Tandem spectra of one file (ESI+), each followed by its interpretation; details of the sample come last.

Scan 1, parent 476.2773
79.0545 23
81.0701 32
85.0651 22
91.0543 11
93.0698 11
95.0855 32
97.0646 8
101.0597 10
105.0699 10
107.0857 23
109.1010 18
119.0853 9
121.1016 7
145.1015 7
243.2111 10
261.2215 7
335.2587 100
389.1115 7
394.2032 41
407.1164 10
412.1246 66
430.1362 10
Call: Fragments are those of a lysophosphatidylethanolamine. Mass fits LPE 18:3, C23H42NO7P, as [M+H]+. Observed at 587 s.
Peaks:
  79.0545 C6H7+
  81.0701 C6H9+
  85.0651 C5H9O+
  91.0543 C7H7+
  93.0698 C7H9+
  95.0855 C7H11+
  97.0646 C6H9O+
  101.0597 C5H9O2+
  105.0699 C8H9+
  107.0857 C8H11+
  109.1010 C8H13+
  119.0853 C9H11+
  121.1016 C9H13+
  145.1015 C11H13+
  243.2111 C18H27+
  261.2215 C18H29O+
  335.2587 C21H35O3+

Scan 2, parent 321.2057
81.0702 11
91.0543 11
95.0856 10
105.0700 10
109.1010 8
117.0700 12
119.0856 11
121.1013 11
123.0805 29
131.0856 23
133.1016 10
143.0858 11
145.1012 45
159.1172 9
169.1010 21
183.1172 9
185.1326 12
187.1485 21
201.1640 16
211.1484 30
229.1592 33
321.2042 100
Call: Not annotated. Observed at 587 s.

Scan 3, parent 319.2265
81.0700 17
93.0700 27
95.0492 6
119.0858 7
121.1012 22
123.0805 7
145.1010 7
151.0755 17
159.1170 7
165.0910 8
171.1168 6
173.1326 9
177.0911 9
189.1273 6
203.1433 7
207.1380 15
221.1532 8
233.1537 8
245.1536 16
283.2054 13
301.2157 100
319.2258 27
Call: Composition C20H31O3+; not identified further. Estimated probability 1.00. Observed at 589 s.
Peaks:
  81.0700 C6H9+
  93.0700 C7H9+
  95.0492 C6H7O+
  119.0858 C9H11+
  121.1012 C9H13+
  123.0805 C8H11O+
  145.1010 C11H13+
  151.0755 C9H11O2+
  159.1170 C12H15+
  165.0910 C10H13O2+
  171.1168 C13H15+
  173.1326 C13H17+
  177.0911 C11H13O2+
  189.1273 C13H17O+
  203.1433 C14H19O+
  207.1380 C13H19O2+
  221.1532 C14H21O2+ loss of C6H10O
  233.1537 C15H21O2+ loss of C5H10O
  245.1536 C16H21O2+ loss of C4H10O
  283.2054 C20H27O+ loss of 2 H2O
  301.2157 C20H29O2+ loss of H2O
  319.2258 C20H31O3+ precursor

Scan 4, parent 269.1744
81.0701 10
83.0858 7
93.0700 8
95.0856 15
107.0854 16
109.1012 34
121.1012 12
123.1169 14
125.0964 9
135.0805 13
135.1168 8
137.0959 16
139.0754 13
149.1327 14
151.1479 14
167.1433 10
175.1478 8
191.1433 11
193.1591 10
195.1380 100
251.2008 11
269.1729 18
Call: Likely formula C15H24O4 ([M+H]+, ion C15H25O4+). Estimated probability 0.90. Observed at 590 s.
Peaks:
  81.0701 C6H9+
  83.0858 C6H11+
  93.0700 C7H9+
  95.0856 C7H11+
  107.0854 C8H11+
  109.1012 C8H13+
  121.1012 C9H13+
  123.1169 C9H15+
  125.0964 C8H13O+
  135.0805 C9H11O+
  135.1168 C10H15+
  137.0959 C9H13O+
  139.0754 C8H11O2+
  149.1327 C11H17+
  151.1479 C11H19+
  167.1433 C11H19O+
  175.1478 C13H19+ loss of C2H6O4
  191.1433 C13H19O+ loss of C2H6O3
  193.1591 C13H21O+ loss of C2H4O3
  195.1380 C12H19O2+ loss of C3H6O2
  269.1729 C15H25O4+ precursor

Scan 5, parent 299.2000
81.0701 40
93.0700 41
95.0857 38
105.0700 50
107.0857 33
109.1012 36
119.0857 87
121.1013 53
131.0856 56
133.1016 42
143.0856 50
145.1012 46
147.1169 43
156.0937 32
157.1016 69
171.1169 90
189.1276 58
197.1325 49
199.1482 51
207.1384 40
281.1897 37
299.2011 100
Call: Composition C20H27O2+; not identified further. Estimated probability 1.00. Observed at 592 s.
Peaks:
  81.0701 C6H9+
  93.0700 C7H9+
  95.0857 C7H11+
  105.0700 C8H9+
  107.0857 C8H11+
  109.1012 C8H13+
  119.0857 C9H11+
  121.1013 C9H13+
  131.0856 C10H11+
  133.1016 C10H13+
  143.0856 C11H11+
  145.1012 C11H13+
  147.1169 C11H15+
  156.0937 C12H12+•
  157.1016 C12H13+
  171.1169 C13H15+
  189.1276 C13H17O+
  197.1325 C15H17+
  199.1482 C15H19+
  207.1384 C13H19O2+ loss of C7H8
  281.1897 C20H25O+ loss of H2O
  299.2011 C20H27O2+ precursor

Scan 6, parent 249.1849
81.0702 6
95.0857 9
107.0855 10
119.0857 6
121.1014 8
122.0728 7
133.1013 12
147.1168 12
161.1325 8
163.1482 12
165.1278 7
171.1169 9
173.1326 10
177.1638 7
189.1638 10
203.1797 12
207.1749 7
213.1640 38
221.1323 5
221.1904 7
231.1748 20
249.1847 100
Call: Composition C16H25O2+; not identified further. Estimated probability 1.00. Observed at 595 s.
Peaks:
  81.0702 C6H9+
  95.0857 C7H11+
  107.0855 C8H11+
  119.0857 C9H11+
  121.1014 C9H13+
  122.0728 C8H10O+•
  133.1013 C10H13+
  147.1168 C11H15+
  161.1325 C12H17+ loss of C4H8O2
  163.1482 C12H19+ loss of C4H6O2
  165.1278 C11H17O+ loss of C5H8O
  171.1169 C13H15+ loss of C3H10O2
  173.1326 C13H17+ loss of C3H8O2
  177.1638 C13H21+ loss of C3H4O2
  189.1638 C14H21+ loss of C2H4O2
  203.1797 C15H23+ loss of CH2O2
  207.1749 C14H23O+ loss of C2H2O
  213.1640 C16H21+ loss of 2 H2O
  221.1904 C15H25O+ loss of CO
  231.1748 C16H23O+ loss of H2O
  249.1847 C16H25O2+ precursor

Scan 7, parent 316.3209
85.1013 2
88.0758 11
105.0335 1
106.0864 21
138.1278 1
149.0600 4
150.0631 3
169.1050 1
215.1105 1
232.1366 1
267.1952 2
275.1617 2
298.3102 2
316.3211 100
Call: Composition C19H42NO2+; not identified further. Estimated probability 1.00. Observed at 596 s.
Peaks:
  85.1013 C6H13+
  298.3102 C19H40NO+ loss of H2O
  316.3211 C19H42NO2+ precursor

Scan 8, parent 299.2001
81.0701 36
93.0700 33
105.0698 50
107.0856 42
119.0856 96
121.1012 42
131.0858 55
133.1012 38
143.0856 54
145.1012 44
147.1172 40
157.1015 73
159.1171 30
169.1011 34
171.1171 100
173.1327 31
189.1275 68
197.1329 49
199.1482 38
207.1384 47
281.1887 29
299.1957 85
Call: Not annotated. Observed at 598 s.

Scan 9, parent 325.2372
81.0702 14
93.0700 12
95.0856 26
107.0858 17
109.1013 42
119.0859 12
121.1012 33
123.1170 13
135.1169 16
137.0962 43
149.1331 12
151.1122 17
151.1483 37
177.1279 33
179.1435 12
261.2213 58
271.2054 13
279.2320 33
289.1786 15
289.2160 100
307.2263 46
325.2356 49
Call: Composition C19H33O4+; not identified further. Estimated probability 0.98. Observed at 599 s.
Peaks:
  81.0702 C6H9+
  93.0700 C7H9+
  95.0856 C7H11+
  107.0858 C8H11+
  109.1013 C8H13+
  119.0859 C9H11+
  121.1012 C9H13+
  123.1170 C9H15+
  135.1169 C10H15+
  137.0962 C9H13O+
  149.1331 C11H17+
  151.1122 C10H15O+
  151.1483 C11H19+
  177.1279 C12H17O+
  179.1435 C12H19O+
  261.2213 C18H29O+ loss of CH2O2 + H2O
  271.2054 C19H27O+ loss of 3 H2O
  279.2320 C18H31O2+ loss of CH2O2
  289.2160 C19H29O2+ loss of 2 H2O
  307.2263 C19H31O3+ loss of H2O
  325.2356 C19H33O4+ precursor

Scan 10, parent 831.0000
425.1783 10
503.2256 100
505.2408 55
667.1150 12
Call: No annotation. Observed at 600 s.

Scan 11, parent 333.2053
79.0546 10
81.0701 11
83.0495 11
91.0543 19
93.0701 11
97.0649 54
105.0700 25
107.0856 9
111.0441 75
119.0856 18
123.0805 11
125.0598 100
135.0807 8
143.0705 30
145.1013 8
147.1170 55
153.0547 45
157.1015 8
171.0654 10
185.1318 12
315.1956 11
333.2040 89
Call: Not annotated. Observed at 601 s.

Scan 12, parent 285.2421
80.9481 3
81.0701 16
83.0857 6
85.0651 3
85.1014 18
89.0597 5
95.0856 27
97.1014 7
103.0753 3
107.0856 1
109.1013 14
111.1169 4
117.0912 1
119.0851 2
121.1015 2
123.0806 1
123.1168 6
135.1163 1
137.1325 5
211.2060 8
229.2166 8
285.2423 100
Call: Composition C17H33O3+; not identified further. Estimated probability 1.00. Observed at 605 s.
Peaks:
  81.0701 C6H9+
  83.0857 C6H11+
  85.0651 C5H9O+
  85.1014 C6H13+
  95.0856 C7H11+
  97.1014 C7H13+
  103.0753 C5H11O2+
  107.0856 C8H11+
  109.1013 C8H13+
  111.1169 C8H15+
  117.0912 C6H13O2+
  119.0851 C9H11+
  121.1015 C9H13+
  123.0806 C8H11O+
  123.1168 C9H15+
  135.1163 C10H15+
  137.1325 C10H17+
  211.2060 C14H27O+ loss of C3H6O2
  229.2166 C14H29O2+ loss of C3H4O
  285.2423 C17H33O3+ precursor

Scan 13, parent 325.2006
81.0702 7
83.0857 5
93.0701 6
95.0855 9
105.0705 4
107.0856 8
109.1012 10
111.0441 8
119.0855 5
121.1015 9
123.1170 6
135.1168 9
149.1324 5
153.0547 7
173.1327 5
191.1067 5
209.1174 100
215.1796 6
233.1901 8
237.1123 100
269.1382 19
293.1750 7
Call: Composition C18H29O5+; not identified further. Another ion of the same compound would help confirm this. Estimated probability 0.95. Observed at 607 s.
Peaks:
  81.0702 C6H9+
  83.0857 C6H11+
  93.0701 C7H9+
  95.0855 C7H11+
  107.0856 C8H11+
  109.1012 C8H13+
  111.0441 C6H7O2+
  119.0855 C9H11+
  121.1015 C9H13+
  123.1170 C9H15+
  135.1168 C10H15+
  149.1324 C11H17+
  153.0547 C8H9O3+
  173.1327 C13H17+
  191.1067 C12H15O2+
  209.1174 C12H17O3+
  215.1796 C16H23+
  233.1901 C16H25O+ loss of C2H4O4
  237.1123 C13H17O4+ loss of C5H12O
  269.1382 C14H21O5+ loss of C4H8
  293.1750 C17H25O4+ loss of CH4O

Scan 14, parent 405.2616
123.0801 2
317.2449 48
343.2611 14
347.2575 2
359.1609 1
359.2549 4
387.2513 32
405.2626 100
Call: Likely formula C22H38O5 ([M+Na]+, ion C22H38NaO5+). Estimated probability 0.97. Observed at 608 s.
Peaks:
  317.2449 C19H34NaO2+ loss of C3H4O3
  343.2611 C21H36NaO2+ loss of CH2O3
  359.2549 C21H36NaO3+ loss of CH2O2
  387.2513 C22H36NaO4+ loss of H2O
  405.2626 C22H38NaO5+ precursor

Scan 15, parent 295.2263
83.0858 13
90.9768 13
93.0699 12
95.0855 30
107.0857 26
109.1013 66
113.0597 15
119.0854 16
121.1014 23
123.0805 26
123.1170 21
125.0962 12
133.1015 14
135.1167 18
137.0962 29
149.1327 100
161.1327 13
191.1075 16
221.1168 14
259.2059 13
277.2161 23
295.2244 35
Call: Composition C18H31O3+; not identified further. Estimated probability 1.00. Observed at 608 s.
Peaks:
  83.0858 C6H11+
  93.0699 C7H9+
  95.0855 C7H11+
  107.0857 C8H11+
  109.1013 C8H13+
  113.0597 C6H9O2+
  119.0854 C9H11+
  121.1014 C9H13+
  123.0805 C8H11O+
  123.1170 C9H15+
  125.0962 C8H13O+
  133.1015 C10H13+
  135.1167 C10H15+
  137.0962 C9H13O+
  149.1327 C11H17+
  161.1327 C12H17+
  259.2059 C18H27O+ loss of 2 H2O
  277.2161 C18H29O2+ loss of H2O
  295.2244 C18H31O3+ precursor

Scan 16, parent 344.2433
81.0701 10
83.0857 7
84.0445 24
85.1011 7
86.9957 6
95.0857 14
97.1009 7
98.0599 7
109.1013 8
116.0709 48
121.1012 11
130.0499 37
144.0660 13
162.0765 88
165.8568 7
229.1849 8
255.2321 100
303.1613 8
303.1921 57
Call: Likely formula C18H33NO5 ([M+H]+, ion C18H34NO5+). Estimated probability 0.92. Observed at 610 s.
Peaks:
  81.0701 C6H9+
  83.0857 C6H11+
  84.0445 C4H6NO+
  85.1011 C6H13+
  95.0857 C7H11+
  97.1009 C7H13+
  98.0599 C5H8NO+
  109.1013 C8H13+
  116.0709 C5H10NO2+
  121.1012 C9H13+
  130.0499 C5H8NO3+
  144.0660 C6H10NO3+
  162.0765 C6H12NO4+
  255.2321 C16H31O2+ loss of C2H3NO3

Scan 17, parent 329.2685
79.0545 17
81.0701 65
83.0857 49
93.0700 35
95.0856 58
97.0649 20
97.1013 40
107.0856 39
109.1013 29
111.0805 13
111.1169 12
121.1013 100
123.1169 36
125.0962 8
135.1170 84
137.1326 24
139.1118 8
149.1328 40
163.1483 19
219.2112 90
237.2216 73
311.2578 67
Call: Composition C19H37O4+; not identified further. Estimated probability 1.00. Observed at 613 s.
Peaks:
  79.0545 C6H7+
  81.0701 C6H9+
  83.0857 C6H11+
  93.0700 C7H9+
  95.0856 C7H11+
  97.0649 C6H9O+
  97.1013 C7H13+
  107.0856 C8H11+
  109.1013 C8H13+
  111.0805 C7H11O+
  111.1169 C8H15+
  121.1013 C9H13+
  123.1169 C9H15+
  125.0962 C8H13O+
  135.1170 C10H15+
  137.1326 C10H17+
  139.1118 C9H15O+
  149.1328 C11H17+
  163.1483 C12H19+
  219.2112 C16H27+
  237.2216 C16H29O+ loss of C3H8O3
  311.2578 C19H35O3+ loss of H2O

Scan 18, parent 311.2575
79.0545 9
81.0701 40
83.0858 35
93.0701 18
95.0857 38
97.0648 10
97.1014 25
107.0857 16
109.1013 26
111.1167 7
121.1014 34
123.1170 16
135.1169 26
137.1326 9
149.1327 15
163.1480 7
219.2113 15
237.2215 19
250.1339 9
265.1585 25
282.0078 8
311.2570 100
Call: Composition C19H35O3+; not identified further. Possibly formed in the source. Estimated probability 1.00. Observed at 613 s.
Peaks:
  79.0545 C6H7+
  81.0701 C6H9+
  83.0858 C6H11+
  93.0701 C7H9+
  95.0857 C7H11+
  97.0648 C6H9O+
  97.1014 C7H13+
  107.0857 C8H11+
  109.1013 C8H13+
  111.1167 C8H15+
  121.1014 C9H13+
  123.1170 C9H15+
  135.1169 C10H15+
  137.1326 C10H17+
  149.1327 C11H17+
  163.1480 C12H19+
  219.2113 C16H27+ loss of C3H8O3
  237.2215 C16H29O+ loss of C3H6O2
  311.2570 C19H35O3+ precursor

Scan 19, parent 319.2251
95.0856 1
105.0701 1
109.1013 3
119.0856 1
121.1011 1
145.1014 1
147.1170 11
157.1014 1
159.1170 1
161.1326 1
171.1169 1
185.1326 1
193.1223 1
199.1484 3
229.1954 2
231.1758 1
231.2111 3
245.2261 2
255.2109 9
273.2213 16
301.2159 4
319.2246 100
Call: No annotation. Observed at 614 s.

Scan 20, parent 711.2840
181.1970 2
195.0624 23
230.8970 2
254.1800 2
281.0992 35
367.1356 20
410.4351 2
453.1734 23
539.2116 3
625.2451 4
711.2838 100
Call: Composition C32H48NaO16+; not identified further. Estimated probability 0.99. Observed at 615 s.
Peaks:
  195.0624 C8H12NaO4+
  281.0992 C12H18NaO6+
  367.1356 C16H24NaO8+
  453.1734 C20H30NaO10+
  625.2451 C28H42NaO14+ loss of C4H6O2
  711.2838 C32H48NaO16+ precursor

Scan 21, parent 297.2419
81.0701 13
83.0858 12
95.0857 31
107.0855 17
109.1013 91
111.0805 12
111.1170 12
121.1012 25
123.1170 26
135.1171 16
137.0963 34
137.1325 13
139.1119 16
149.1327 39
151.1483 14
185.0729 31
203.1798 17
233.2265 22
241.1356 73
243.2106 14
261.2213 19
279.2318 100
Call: Composition C18H33O3+; not identified further. Estimated probability 1.00. Observed at 615 s.
Peaks:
  81.0701 C6H9+
  83.0858 C6H11+
  95.0857 C7H11+
  107.0855 C8H11+
  109.1013 C8H13+
  111.0805 C7H11O+
  111.1170 C8H15+
  121.1012 C9H13+
  123.1170 C9H15+
  135.1171 C10H15+
  137.0963 C9H13O+
  137.1325 C10H17+
  139.1119 C9H15O+
  149.1327 C11H17+
  151.1483 C11H19+
  203.1798 C15H23+ loss of C3H10O3
  233.2265 C17H29+ loss of CH2O2 + H2O
  243.2106 C18H27+ loss of 3 H2O
  261.2213 C18H29O+ loss of 2 H2O
  279.2318 C18H31O2+ loss of H2O

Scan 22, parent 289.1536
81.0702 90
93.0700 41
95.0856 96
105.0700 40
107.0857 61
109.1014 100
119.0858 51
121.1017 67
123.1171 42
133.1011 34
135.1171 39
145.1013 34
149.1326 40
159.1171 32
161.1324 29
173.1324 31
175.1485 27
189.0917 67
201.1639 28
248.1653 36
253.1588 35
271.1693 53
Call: Likely formula C12H27O4P ([M+Na]+, ion C12H27NaO4P+). Another ion of the same compound would help confirm this. Estimated probability 0.90. Observed at 616 s.
Peaks:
  81.0702 C6H9+
  93.0700 C7H9+
  95.0856 C7H11+
  105.0700 C8H9+
  107.0857 C8H11+
  109.1014 C8H13+
  119.0858 C9H11+
  121.1017 C9H13+
  123.1171 C9H15+
  133.1011 C10H13+
  135.1171 C10H15+
  145.1013 C11H13+
  149.1326 C11H17+

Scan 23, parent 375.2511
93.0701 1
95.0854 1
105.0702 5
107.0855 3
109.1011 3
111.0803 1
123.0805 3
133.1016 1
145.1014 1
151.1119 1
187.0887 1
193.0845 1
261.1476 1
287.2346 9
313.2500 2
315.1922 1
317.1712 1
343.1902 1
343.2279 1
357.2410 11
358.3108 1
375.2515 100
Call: Likely formula C21H36O4 ([M+Na]+, ion C21H36NaO4+). Estimated probability 0.96. Observed at 617 s.
Peaks:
  93.0701 C7H9+
  95.0854 C7H11+
  105.0702 C8H9+
  107.0855 C8H11+
  109.1011 C8H13+
  111.0803 C7H11O+
  123.0805 C8H11O+
  133.1016 C10H13+
  145.1014 C11H13+
  151.1119 C10H15O+
  193.0845 C9H14NaO3+
  261.1476 C14H22NaO3+
  287.2346 C18H32NaO+ loss of C3H4O3
  313.2500 C20H34NaO+ loss of CH2O3
  315.1922 C18H28NaO3+ loss of C3H8O
  317.1712 C17H26NaO4+ loss of C4H10
  357.2410 C21H34NaO3+ loss of H2O
  375.2515 C21H36NaO4+ precursor

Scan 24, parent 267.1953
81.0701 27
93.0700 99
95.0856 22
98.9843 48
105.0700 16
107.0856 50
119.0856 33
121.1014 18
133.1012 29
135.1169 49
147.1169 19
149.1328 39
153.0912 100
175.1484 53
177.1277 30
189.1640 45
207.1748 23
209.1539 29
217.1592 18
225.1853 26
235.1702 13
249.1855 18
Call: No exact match. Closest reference: Sclareolide, CC1(C)CCCC2(C)C1CCC1(C)OC(=O)CC12 ([M+H-H2O]+ 233.1900), shifted by +34.0055 (+H2O2). That gives C16H27O3+. Treat the relationship as a lead only. Observed at 621 s.
Peaks:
  81.0701 C6H9+
  93.0700 C7H9+
  95.0856 C7H11+
  105.0700 C8H9+
  107.0856 C8H11+
  119.0856 C9H11+
  121.1014 C9H13+
  133.1012 C10H13+
  135.1169 C10H15+
  147.1169 C11H15+
  149.1328 C11H17+
  153.0912 C9H13O2+
  175.1484 C13H19+ loss of C3H8O3
  177.1277 C12H17O+ loss of C4H10O2
  189.1640 C14H21+ loss of C2H6O3
  209.1539 C13H21O2+ loss of C3H6O
  225.1853 C14H25O2+ loss of C2H2O
  249.1855 C16H25O2+ loss of H2O

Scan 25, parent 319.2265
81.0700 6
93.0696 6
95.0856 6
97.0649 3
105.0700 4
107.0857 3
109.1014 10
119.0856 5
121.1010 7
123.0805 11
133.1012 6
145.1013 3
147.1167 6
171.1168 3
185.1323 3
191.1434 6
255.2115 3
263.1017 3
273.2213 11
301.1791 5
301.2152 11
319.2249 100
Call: No confident match or formula. Observed at 624 s.

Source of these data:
Source: Pseudo-nitzschia galaxiae
MS platform: Q-Exactive
Material: culture dissolved organic matter
Extract: filtered (DOM)
Dataset: Pseudonitzschia Metabolomes
